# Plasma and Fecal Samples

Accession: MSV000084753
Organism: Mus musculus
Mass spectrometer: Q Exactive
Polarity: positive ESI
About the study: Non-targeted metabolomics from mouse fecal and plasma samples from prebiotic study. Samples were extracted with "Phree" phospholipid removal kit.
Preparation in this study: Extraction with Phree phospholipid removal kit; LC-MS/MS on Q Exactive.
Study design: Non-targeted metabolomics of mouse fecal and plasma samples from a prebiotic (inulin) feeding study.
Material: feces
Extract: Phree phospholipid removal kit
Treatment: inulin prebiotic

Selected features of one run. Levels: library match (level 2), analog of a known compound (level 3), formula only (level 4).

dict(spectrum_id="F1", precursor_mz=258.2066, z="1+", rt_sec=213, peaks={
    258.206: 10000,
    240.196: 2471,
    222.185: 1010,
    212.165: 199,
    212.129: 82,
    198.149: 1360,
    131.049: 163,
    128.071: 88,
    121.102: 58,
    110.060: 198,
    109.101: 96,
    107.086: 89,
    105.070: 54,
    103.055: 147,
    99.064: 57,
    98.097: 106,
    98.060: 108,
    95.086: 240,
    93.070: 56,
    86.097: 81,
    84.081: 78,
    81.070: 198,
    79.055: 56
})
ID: Likely formula C14H27NO3 ([M+H]+, ion C14H28NO3+). Confidence 0.83.
Possible structures for C14H27NO3 [M+H]+ (probability): 0.15 CC1NC(CCCCCCCC(=O)O)CCC1O; 0.85 something else
Peak formulas, by exact mass: 81.070: C6H9+ (C8H19NO3 lost); 95.086: C7H11+ (C7H17NO3 lost); 98.060: C5H8NO+ (C9H20O2 lost); 98.097: C6H12N+ (C8H16O3 lost); 103.055: C8H7+ (C6H21NO3 lost); 110.060: C6H8NO+ (C8H20O2 lost); 198.149: C11H20NO2+ (C3H8O lost); 212.165: C12H22NO2+ (C2H6O lost); 222.185: C14H24NO+ (2 H2O lost); 240.196: C14H26NO2+ (H2O lost); 258.206: C14H28NO3+ (precursor)

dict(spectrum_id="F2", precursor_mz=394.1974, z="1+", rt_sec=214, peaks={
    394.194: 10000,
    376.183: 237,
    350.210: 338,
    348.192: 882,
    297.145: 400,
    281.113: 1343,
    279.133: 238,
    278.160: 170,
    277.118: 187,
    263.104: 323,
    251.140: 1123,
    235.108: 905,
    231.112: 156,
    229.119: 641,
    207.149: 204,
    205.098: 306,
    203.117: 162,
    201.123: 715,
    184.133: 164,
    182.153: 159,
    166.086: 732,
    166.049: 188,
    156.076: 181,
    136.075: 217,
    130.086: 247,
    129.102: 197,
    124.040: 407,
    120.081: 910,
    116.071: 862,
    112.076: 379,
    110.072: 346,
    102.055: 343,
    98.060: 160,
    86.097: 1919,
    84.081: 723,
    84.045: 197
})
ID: No annotation.

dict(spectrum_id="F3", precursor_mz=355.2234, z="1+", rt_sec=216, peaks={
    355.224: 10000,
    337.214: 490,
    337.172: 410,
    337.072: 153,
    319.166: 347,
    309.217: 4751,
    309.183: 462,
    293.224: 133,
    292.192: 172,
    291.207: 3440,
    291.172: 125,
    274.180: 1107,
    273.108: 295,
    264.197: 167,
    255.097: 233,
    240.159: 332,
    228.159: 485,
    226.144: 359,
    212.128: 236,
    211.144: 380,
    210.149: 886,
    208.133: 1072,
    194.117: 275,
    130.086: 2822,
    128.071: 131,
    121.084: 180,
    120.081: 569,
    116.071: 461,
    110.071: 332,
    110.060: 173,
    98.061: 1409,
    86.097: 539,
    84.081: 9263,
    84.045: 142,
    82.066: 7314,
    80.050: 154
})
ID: Best formula C18H30N2O5 as [M+H]+; not identified further.
Peak formulas, by exact mass: 82.066: C5H8N+; 84.081: C5H10N+; 86.097: C5H12N+; 98.061: C5H8NO+; 116.071: C5H10NO2+; 120.081: C8H10N+; 130.086: C6H12NO2+; 208.133: C12H18NO2+ (C6H13NO3 lost); 210.149: C12H20NO2+ (C6H11NO3 lost); 211.144: C11H19N2O2+ (C7H12O3 lost); 228.159: C12H22NO3+ (C6H9NO2 lost); 274.180: C17H24NO2+ (CH7NO3 lost); 291.207: C17H27N2O2+ (CH2O2 + H2O lost); 309.183: C16H25N2O4+ (C2H6O lost); 309.217: C17H29N2O3+ (CH2O2 lost); 355.224: C18H31N2O5+ (precursor)

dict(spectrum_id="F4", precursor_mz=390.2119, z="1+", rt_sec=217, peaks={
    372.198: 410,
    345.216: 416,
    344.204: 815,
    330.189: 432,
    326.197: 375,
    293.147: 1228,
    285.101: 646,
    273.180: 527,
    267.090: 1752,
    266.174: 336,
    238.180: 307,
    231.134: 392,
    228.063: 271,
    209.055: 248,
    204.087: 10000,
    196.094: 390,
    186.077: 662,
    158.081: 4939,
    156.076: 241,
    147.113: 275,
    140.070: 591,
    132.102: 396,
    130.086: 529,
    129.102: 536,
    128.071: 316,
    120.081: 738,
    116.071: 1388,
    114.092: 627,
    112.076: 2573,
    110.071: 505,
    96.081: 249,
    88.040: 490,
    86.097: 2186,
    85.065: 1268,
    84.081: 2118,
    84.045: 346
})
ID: No confident match or formula.

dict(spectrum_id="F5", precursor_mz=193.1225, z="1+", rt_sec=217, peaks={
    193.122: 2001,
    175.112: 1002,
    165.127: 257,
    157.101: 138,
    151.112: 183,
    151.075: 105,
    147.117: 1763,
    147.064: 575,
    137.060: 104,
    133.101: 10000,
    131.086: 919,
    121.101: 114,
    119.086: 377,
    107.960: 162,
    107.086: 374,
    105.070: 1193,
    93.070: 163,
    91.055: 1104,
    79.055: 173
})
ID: Composition C12H17O2+; not identified further. Confidence 1.00.
Peak formulas, by exact mass: 91.055: C7H7+ (C5H10O2 lost); 105.070: C8H9+ (C4H8O2 lost); 131.086: C10H11+ (C2H6O2 lost); 133.101: C10H13+ (C2H4O2 lost); 147.117: C11H15+ (CH2O2 lost); 175.112: C12H15O+ (H2O lost); 193.122: C12H17O2+ (precursor)

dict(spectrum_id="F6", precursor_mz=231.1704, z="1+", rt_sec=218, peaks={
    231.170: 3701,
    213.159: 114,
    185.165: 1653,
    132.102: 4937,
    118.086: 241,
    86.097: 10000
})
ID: Likely formula C11H22N2O3 ([M+H]+, ion C11H23N2O3+). Likely class: Carboxylic acids and derivatives. Confidence 0.90.
Possible structures for C11H22N2O3 [M+H]+ (probability): 0.06 4-methyl-2-(2-methylpropylcarbamoylamino)pentanoic acid, CC(C)CNC(=O)NC(CC(C)C)C(=O)O; 0.04 2-(3-isobutylureido)-3-methylpentanoic acid, CCC(C)C(NC(=O)NCC(C)C)C(=O)O; 0.90 something else
Peak formulas, by exact mass: 86.097: C5H12N+ (C6H11NO3 lost); 132.102: C6H14NO2+ (C5H9NO lost); 185.165: C10H21N2O+ (CH2O2 lost); 231.170: C11H23N2O3+ (precursor)

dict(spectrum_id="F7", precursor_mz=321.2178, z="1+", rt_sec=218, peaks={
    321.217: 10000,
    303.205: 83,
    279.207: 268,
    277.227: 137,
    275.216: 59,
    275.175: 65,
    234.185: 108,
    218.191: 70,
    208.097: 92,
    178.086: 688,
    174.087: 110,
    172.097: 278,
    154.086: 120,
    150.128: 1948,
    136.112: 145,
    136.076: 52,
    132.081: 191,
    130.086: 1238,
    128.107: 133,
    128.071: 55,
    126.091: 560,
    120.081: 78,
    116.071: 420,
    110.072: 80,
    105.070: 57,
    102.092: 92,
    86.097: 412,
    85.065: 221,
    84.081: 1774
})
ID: Likely formula C18H28N2O3 ([M+H]+, ion C18H29N2O3+). Likely class: Carboxylic acids and derivatives. Confidence 0.97.
Peak formulas, by exact mass: 84.081: C5H10N+; 85.065: C5H9O+; 86.097: C5H12N+; 102.092: C5H12NO+; 116.071: C5H10NO2+; 126.091: C7H12NO+ (C11H17NO2 lost); 128.107: C7H14NO+ (C11H15NO2 lost); 130.086: C6H12NO2+ (C12H17NO lost); 132.081: C9H10N+ (C9H19NO3 lost); 136.112: C9H14N+ (C9H15NO3 lost); 150.128: C10H16N+ (C8H13NO3 lost); 154.086: C8H12NO2+ (C10H17NO lost); 172.097: C8H14NO3+ (C10H15N lost); 178.086: C10H12NO2+ (C8H17NO lost); 208.097: C11H14NO3+ (C7H15N lost); 234.185: C15H24NO+ (C3H5NO2 lost); 277.227: C17H29N2O+ (CO2 lost); 279.207: C16H27N2O2+ (C2H2O lost); 321.217: C18H29N2O3+ (precursor)

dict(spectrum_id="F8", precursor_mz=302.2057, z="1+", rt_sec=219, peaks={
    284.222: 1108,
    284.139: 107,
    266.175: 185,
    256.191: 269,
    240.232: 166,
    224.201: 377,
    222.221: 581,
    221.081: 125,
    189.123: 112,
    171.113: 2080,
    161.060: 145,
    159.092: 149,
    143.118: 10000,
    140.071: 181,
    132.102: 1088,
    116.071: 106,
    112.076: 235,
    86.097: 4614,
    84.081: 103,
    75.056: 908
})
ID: Likely formula C14H27N3O4 ([M+H]+, ion C14H28N3O4+). Confidence 0.97.
Possible structures for C14H27N3O4 [M+H]+ (probability): 0.17 Gly-Ile-Ile, CCC(C)C(NC(=O)C(NC(=O)CN)C(C)CC)C(=O)O; 0.05 Gly-Leu-Ile, CCC(C)C(NC(=O)C(CC(C)C)NC(=O)CN)C(=O)O; 0.04 Gly-Ile-Leu, CCC(C)C(NC(=O)CN)C(=O)NC(CC(C)C)C(=O)O; 0.74 something else
Peak formulas, by exact mass: 75.056: C2H7N2O+; 86.097: C5H12N+; 132.102: C6H14NO2+ (C8H14N2O2 lost); 143.118: C7H15N2O+ (C7H13NO3 lost); 171.113: C8H15N2O2+ (C6H13NO2 lost)

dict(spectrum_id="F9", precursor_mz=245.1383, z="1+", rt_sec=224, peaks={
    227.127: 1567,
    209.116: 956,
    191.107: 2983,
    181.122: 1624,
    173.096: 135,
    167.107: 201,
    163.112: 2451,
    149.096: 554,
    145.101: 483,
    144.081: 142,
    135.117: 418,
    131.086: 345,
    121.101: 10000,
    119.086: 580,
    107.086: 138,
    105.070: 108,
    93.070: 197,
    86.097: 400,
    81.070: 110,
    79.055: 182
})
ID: Likely formula C12H20O5 ([M+H]+, ion C12H21O5+). Confidence 0.99.
Peak formulas, by exact mass: 119.086: C9H11+ (C3H10O5 lost); 121.101: C9H13+ (C3H8O5 lost); 135.117: C10H15+ (C2H6O5 lost); 145.101: C11H13+ (CH8O5 lost); 149.096: C10H13O+ (C2H8O4 lost); 163.112: C11H15O+ (CH6O4 lost); 181.122: C11H17O2+ (CH2O2 + H2O lost); 191.107: C12H15O2+ (3 H2O lost); 227.127: C12H19O4+ (H2O lost)

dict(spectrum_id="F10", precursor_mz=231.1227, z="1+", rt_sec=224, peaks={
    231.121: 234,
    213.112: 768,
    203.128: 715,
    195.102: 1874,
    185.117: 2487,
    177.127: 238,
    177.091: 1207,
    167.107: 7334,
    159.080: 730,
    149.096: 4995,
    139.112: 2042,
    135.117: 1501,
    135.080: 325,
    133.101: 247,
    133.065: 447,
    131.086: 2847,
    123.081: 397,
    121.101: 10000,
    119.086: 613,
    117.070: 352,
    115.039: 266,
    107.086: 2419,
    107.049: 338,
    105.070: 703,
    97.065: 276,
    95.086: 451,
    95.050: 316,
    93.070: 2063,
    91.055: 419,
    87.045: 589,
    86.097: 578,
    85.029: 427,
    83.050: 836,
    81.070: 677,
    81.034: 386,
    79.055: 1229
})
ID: Likely formula C11H18O5 ([M+H]+, ion C11H19O5+). Confidence 0.74.
Peak formulas, by exact mass: 79.055: C6H7+ (C5H12O5 lost); 81.070: C6H9+ (C5H10O5 lost); 83.050: C5H7O+ (C6H12O4 lost); 85.029: C4H5O2+ (C7H14O3 lost); 87.045: C4H7O2+ (C7H12O3 lost); 91.055: C7H7+ (C4H12O5 lost); 93.070: C7H9+ (C4H10O5 lost); 95.086: C7H11+ (C4H8O5 lost); 105.070: C8H9+ (C3H10O5 lost); 107.086: C8H11+ (C3H8O5 lost); 119.086: C9H11+ (C2H8O5 lost); 121.101: C9H13+ (C2H6O5 lost); 131.086: C10H11+ (CH8O5 lost); 133.065: C9H9O+ (C2H10O4 lost); 135.117: C10H15+ (CH4O5 lost); 139.112: C9H15O+ (C2H4O4 lost); 149.096: C10H13O+ (CH6O4 lost); 159.080: C11H11O+ (H8O4 lost); 167.107: C10H15O2+ (CH2O2 + H2O lost); 177.091: C11H13O2+ (3 H2O lost); 185.117: C10H17O3+ (CH2O2 lost); 195.102: C11H15O3+ (2 H2O lost); 203.128: C10H19O4+ (CO lost); 213.112: C11H17O4+ (H2O lost); 231.121: C11H19O5+ (precursor)

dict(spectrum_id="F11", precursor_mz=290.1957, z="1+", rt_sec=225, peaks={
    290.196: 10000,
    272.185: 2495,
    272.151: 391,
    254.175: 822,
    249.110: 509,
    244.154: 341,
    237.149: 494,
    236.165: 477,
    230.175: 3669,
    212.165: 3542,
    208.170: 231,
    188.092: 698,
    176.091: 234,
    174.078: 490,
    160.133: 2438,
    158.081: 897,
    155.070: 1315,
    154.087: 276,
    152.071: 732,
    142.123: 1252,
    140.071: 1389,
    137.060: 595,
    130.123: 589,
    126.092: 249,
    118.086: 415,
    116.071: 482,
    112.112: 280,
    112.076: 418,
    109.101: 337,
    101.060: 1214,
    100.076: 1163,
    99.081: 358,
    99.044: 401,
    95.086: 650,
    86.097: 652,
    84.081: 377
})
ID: Likely formula C14H27NO5 ([M+H]+, ion C14H28NO5+). Confidence 0.89.
Peak formulas, by exact mass: 84.081: C5H10N+; 86.097: C5H12N+; 95.086: C7H11+ (C7H17NO5 lost); 99.044: C5H7O2+ (C9H21NO3 lost); 99.081: C6H11O+ (C8H17NO4 lost); 100.076: C5H10NO+ (C9H18O4 lost); 101.060: C5H9O2+ (C9H19NO3 lost); 109.101: C8H13+ (C6H15NO5 lost); 112.076: C6H10NO+ (C8H18O4 lost); 112.112: C7H14N+ (C7H14O5 lost); 116.071: C5H10NO2+ (C9H18O3 lost); 118.086: C5H12NO2+ (C9H16O3 lost); 126.092: C7H12NO+ (C7H16O4 lost); 130.123: C7H16NO+ (C7H12O4 lost); 137.060: C8H9O2+ (C6H19NO3 lost); 140.071: C7H10NO2+ (C7H18O3 lost); 142.123: C8H16NO+ (C6H12O4 lost); 152.071: C8H10NO2+ (C6H18O3 lost); 154.087: C8H12NO2+ (C6H16O3 lost); 155.070: C8H11O3+ (C6H17NO2 lost); 158.081: C7H12NO3+ (C7H16O2 lost); 160.133: C8H18NO2+ (C6H10O3 lost); 176.091: C7H14NO4+ (C7H14O lost); 188.092: C8H14NO4+ (C6H14O lost); 208.170: C13H22NO+ (CH6O4 lost); 212.165: C12H22NO2+ (C2H6O3 lost); 230.175: C12H24NO3+ (C2H4O2 lost); 236.165: C14H22NO2+ (3 H2O lost); 237.149: C14H21O3+ (2 H2O + NH3 lost); 244.154: C12H22NO4+ (C2H6O lost); 254.175: C14H24NO3+ (2 H2O lost); 272.185: C14H26NO4+ (H2O lost); 290.196: C14H28NO5+ (precursor)

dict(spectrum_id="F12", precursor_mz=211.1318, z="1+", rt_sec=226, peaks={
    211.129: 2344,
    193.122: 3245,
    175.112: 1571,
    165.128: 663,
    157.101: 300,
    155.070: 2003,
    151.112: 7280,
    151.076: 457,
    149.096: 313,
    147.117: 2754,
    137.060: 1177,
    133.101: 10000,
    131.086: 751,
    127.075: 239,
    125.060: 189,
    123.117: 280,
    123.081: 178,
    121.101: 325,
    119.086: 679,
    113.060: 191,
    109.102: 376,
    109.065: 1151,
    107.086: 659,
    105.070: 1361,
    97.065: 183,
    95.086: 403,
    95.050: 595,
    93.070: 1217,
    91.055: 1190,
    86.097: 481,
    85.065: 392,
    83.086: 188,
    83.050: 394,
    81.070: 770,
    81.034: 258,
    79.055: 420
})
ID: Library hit: Jasmonic acid; C12H18O3; [M+H]+; CCC=CCC1C(=O)CCC1CC(=O)O. Compound class: Lipids and lipid-like molecules > Fatty Acyls.
Peak formulas, by exact mass: 79.055: C6H7+ (C6H12O3 lost); 81.070: C6H9+ (C6H10O3 lost); 83.050: C5H7O+ (C7H12O2 lost); 85.065: C5H9O+ (C7H10O2 lost); 91.055: C7H7+ (C5H12O3 lost); 93.070: C7H9+ (C5H10O3 lost); 95.050: C6H7O+ (C6H12O2 lost); 95.086: C7H11+ (C5H8O3 lost); 105.070: C8H9+ (C4H10O3 lost); 107.086: C8H11+ (C4H8O3 lost); 109.065: C7H9O+ (C5H10O2 lost); 109.102: C8H13+ (C4H6O3 lost); 113.060: C6H9O2+ (C6H10O lost); 119.086: C9H11+ (C3H8O3 lost); 121.101: C9H13+ (C3H6O3 lost); 123.081: C8H11O+ (C4H8O2 lost); 123.117: C9H15+ (C3H4O3 lost); 125.060: C7H9O2+ (C5H10O lost); 127.075: C7H11O2+ (C5H8O lost); 131.086: C10H11+ (C2H8O3 lost); 133.101: C10H13+ (C2H6O3 lost); 137.060: C8H9O2+ (C4H10O lost); 147.117: C11H15+ (CH2O2 + H2O lost); 149.096: C10H13O+ (C2H6O2 lost); 151.076: C9H11O2+ (C3H8O lost); 151.112: C10H15O+ (C2H4O2 lost); 155.070: C8H11O3+ (C4H8 lost); 157.101: C12H13+ (3 H2O lost); 165.128: C11H17O+ (CH2O2 lost); 175.112: C12H15O+ (2 H2O lost); 193.122: C12H17O2+ (H2O lost)

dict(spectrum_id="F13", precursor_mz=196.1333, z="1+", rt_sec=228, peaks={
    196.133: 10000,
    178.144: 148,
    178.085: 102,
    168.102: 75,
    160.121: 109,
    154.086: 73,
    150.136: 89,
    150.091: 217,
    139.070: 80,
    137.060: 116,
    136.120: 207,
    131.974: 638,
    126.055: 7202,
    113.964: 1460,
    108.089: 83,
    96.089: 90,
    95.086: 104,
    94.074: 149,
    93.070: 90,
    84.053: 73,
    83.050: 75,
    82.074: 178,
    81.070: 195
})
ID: Composition C11H18NO2+; not identified further. Confidence 0.96.
Peak formulas, by exact mass: 126.055: C6H8NO2+ (C5H10 lost); 196.133: C11H18NO2+ (precursor)

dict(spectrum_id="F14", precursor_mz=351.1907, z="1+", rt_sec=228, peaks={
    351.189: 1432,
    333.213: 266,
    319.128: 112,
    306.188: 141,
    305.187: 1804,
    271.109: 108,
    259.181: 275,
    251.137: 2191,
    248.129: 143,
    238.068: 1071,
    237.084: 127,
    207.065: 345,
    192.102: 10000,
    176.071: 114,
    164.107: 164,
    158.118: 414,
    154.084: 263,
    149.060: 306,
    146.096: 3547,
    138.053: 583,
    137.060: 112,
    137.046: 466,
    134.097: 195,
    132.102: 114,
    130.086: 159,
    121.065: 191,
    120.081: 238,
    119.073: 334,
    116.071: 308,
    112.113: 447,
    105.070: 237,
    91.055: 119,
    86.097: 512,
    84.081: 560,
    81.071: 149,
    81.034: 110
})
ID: Likely formula C18H26N2O5 ([M+H]+, ion C18H27N2O5+). Likely class: Carboxylic acids and derivatives. Confidence 0.95.
Possible structures for C18H26N2O5 [M+H]+ (probability): 0.07 CC(C)CC(NC(=O)C(C)NC(Cc1ccccc1)C(=O)O)C(=O)O (in silico); 0.06 CCC(C)C(NC(=O)C(C)NC(Cc1ccccc1)C(=O)O)C(=O)O (in silico); 0.87 something else
Peak formulas, by exact mass: 84.081: C5H10N+; 86.097: C5H12N+; 112.113: C7H14N+; 146.096: C10H12N+; 158.118: C8H16NO2+ (C10H11NO3 lost); 192.102: C11H14NO2+ (C7H13NO3 lost); 305.187: C17H25N2O3+ (CH2O2 lost); 351.189: C18H27N2O5+ (precursor)

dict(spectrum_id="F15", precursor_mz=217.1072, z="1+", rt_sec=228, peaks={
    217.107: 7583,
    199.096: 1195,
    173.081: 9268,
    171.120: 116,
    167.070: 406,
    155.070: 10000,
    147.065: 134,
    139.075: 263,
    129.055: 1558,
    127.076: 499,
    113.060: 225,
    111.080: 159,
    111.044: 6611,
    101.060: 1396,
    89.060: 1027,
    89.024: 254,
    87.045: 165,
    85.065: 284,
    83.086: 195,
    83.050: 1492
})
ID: Composition C10H17O5+; not identified further. Confidence 0.99.
Peak formulas, by exact mass: 83.050: C5H7O+ (C5H10O4 lost); 89.060: C4H9O2+ (C6H8O3 lost); 101.060: C5H9O2+ (C5H8O3 lost); 111.044: C6H7O2+ (C4H10O3 lost); 127.076: C7H11O2+ (C3H6O3 lost); 129.055: C6H9O3+ (C4H8O2 lost); 155.070: C8H11O3+ (C2H6O2 lost); 167.070: C9H11O3+ (CH6O2 lost); 173.081: C8H13O4+ (C2H4O lost); 199.096: C10H15O4+ (H2O lost); 217.107: C10H17O5+ (precursor)

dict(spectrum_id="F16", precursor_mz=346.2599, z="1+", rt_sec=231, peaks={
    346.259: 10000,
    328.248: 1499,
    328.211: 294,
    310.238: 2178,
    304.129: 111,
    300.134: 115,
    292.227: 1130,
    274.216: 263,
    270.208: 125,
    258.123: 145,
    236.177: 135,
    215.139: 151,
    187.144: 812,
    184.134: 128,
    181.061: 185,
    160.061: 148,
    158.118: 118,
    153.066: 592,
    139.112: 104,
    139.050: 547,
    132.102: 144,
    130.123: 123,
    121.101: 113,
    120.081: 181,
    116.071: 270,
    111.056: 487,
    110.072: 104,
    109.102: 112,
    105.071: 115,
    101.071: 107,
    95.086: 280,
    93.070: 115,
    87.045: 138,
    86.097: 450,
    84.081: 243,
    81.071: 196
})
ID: Likely formula C18H35NO5 ([M+H]+, ion C18H36NO5+). Confidence 0.93.
Possible structures for C18H35NO5 [M+H]+ (probability): 0.23 CC1NC(CCC(O)CCCCCCC(O)CC(=O)O)CCC1O; 0.05 CC1CNC(C)C(O)C(C)(O)COC(=O)C(C)CCCC(C)(O)C1; 0.72 something else
Peak formulas, by exact mass: 81.071: C6H9+; 84.081: C5H10N+; 86.097: C5H12N+; 87.045: C4H7O2+; 93.070: C7H9+; 95.086: C7H11+; 105.071: C8H9+; 109.102: C8H13+; 116.071: C5H10NO2+; 120.081: C8H10N+; 121.101: C9H13+; 130.123: C7H16NO+; 132.102: C6H14NO2+; 139.112: C9H15O+; 158.118: C8H16NO2+ (C10H20O3 lost); 160.061: C6H10NO4+ (C12H26O lost); 184.134: C10H18NO2+ (C8H18O3 lost); 270.208: C15H28NO3+ (C3H8O2 lost); 274.216: C18H28NO+ (H8O4 lost); 292.227: C18H30NO2+ (3 H2O lost); 310.238: C18H32NO3+ (2 H2O lost); 328.248: C18H34NO4+ (H2O lost); 346.259: C18H36NO5+ (precursor)

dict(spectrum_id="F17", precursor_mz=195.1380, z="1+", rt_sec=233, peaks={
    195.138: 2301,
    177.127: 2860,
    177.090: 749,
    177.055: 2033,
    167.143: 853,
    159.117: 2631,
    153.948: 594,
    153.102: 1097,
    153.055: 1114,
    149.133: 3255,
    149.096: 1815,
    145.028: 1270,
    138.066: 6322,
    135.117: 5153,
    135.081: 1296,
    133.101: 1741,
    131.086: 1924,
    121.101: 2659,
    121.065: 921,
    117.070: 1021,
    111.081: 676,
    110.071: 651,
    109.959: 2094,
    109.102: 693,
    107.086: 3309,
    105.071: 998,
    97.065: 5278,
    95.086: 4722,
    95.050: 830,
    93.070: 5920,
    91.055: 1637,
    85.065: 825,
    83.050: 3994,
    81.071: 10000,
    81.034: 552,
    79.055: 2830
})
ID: Composition C12H19O2+; not identified further. Confidence 1.00.
Peak formulas, by exact mass: 79.055: C6H7+ (C6H12O2 lost); 81.034: C5H5O+ (C7H14O lost); 81.071: C6H9+ (C6H10O2 lost); 83.050: C5H7O+ (C7H12O lost); 85.065: C5H9O+ (C7H10O lost); 91.055: C7H7+ (C5H12O2 lost); 93.070: C7H9+ (C5H10O2 lost); 95.050: C6H7O+ (C6H12O lost); 95.086: C7H11+ (C5H8O2 lost); 97.065: C6H9O+ (C6H10O lost); 105.071: C8H9+ (C4H10O2 lost); 107.086: C8H11+ (C4H8O2 lost); 109.102: C8H13+ (C4H6O2 lost); 111.081: C7H11O+ (C5H8O lost); 117.070: C9H9+ (C3H10O2 lost); 121.065: C8H9O+ (C4H10O lost); 121.101: C9H13+ (C3H6O2 lost); 131.086: C10H11+ (C2H8O2 lost); 133.101: C10H13+ (C2H6O2 lost); 135.081: C9H11O+ (C3H8O lost); 135.117: C10H15+ (C2H4O2 lost); 149.096: C10H13O+ (C2H6O lost); 149.133: C11H17+ (CH2O2 lost); 159.117: C12H15+ (2 H2O lost); 167.143: C11H19O+ (CO lost); 177.127: C12H17O+ (H2O lost); 195.138: C12H19O2+ (precursor)

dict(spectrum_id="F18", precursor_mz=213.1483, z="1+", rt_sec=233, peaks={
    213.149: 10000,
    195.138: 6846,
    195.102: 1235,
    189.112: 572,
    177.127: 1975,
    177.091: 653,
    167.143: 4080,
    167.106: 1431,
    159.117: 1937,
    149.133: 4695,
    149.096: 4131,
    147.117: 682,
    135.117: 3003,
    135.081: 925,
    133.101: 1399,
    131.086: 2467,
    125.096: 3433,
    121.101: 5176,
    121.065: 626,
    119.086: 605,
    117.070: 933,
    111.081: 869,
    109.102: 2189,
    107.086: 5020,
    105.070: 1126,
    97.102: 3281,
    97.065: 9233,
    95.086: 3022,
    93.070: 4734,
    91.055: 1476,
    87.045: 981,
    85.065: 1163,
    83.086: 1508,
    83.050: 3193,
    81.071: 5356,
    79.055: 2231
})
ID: Level 3: related to the [M+H-H2O]+ ion of Brassylic acid, O=C(O)CCCCCCCCCCCC(=O)O, with -CH2 (-14.0157 Da). That gives C12H21O3+. The link is tentative.
Peak formulas, by exact mass: 79.055: C6H7+ (C6H14O3 lost); 81.071: C6H9+ (C6H12O3 lost); 83.050: C5H7O+ (C7H14O2 lost); 83.086: C6H11+ (C6H10O3 lost); 85.065: C5H9O+ (C7H12O2 lost); 87.045: C4H7O2+ (C8H14O lost); 91.055: C7H7+ (C5H14O3 lost); 93.070: C7H9+ (C5H12O3 lost); 95.086: C7H11+ (C5H10O3 lost); 97.065: C6H9O+ (C6H12O2 lost); 97.102: C7H13+ (C5H8O3 lost); 105.070: C8H9+ (C4H12O3 lost); 107.086: C8H11+ (C4H10O3 lost); 109.102: C8H13+ (C4H8O3 lost); 111.081: C7H11O+ (C5H10O2 lost); 117.070: C9H9+ (C3H12O3 lost); 119.086: C9H11+ (C3H10O3 lost); 121.101: C9H13+ (C3H8O3 lost); 125.096: C8H13O+ (C4H8O2 lost); 131.086: C10H11+ (C2H10O3 lost); 133.101: C10H13+ (C2H8O3 lost); 135.117: C10H15+ (C2H6O3 lost); 147.117: C11H15+ (CH6O3 lost); 149.133: C11H17+ (CH2O2 + H2O lost); 159.117: C12H15+ (3 H2O lost); 167.143: C11H19O+ (CH2O2 lost); 177.127: C12H17O+ (2 H2O lost); 195.138: C12H19O2+ (H2O lost); 213.149: C12H21O3+ (precursor)
